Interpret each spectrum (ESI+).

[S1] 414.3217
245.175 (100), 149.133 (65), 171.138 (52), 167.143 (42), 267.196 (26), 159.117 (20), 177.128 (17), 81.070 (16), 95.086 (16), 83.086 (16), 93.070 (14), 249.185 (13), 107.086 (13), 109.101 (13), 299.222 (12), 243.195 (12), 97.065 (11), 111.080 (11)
Best ion formula, uncertain: C23H44NO5+. Retention 670 s.

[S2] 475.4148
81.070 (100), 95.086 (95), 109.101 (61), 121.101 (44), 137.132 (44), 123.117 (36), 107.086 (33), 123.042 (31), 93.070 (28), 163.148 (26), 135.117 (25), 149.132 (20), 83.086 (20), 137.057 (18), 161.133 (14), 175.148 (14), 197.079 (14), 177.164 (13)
The ion is C31H55O3+. Retention 773 s.

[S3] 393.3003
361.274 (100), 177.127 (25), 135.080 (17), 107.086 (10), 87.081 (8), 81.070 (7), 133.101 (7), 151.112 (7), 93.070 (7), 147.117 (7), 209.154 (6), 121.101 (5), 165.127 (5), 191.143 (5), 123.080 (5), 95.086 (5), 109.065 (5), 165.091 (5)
The ion is C24H41O4+. Retention 684 s.

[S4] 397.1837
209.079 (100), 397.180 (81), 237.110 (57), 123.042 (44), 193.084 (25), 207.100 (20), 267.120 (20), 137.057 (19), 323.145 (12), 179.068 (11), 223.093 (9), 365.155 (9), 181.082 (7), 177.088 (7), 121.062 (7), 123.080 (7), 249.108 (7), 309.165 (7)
Unknown. Retention 672 s.

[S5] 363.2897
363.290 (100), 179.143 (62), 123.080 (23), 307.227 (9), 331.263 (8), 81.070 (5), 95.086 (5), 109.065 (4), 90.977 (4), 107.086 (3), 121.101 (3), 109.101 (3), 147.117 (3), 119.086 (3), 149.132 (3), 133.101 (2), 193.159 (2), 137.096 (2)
The ion is C23H39O3+. Class: Fatty Acyls. Retention 705 s.

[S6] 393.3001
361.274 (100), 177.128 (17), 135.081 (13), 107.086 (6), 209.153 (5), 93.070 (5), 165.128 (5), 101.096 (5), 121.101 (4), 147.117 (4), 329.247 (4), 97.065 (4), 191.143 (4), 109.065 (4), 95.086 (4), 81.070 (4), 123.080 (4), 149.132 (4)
The ion is C24H41O4+. Retention 658 s.

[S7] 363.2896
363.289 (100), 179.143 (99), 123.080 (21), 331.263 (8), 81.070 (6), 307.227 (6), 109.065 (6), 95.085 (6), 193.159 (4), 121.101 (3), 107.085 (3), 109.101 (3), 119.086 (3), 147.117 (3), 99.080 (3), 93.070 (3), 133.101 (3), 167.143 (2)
The ion is C23H39O3+. Class: Fatty Acyls. Retention 669 s.

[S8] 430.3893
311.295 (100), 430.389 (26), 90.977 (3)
The ion is C25H52NO4+. Class: Fatty Acyls. Retention 683 s.

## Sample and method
Study organism: Coral
Mass spectrometer: Q Exactive
Material: whole coral
Project: Coral Organelles
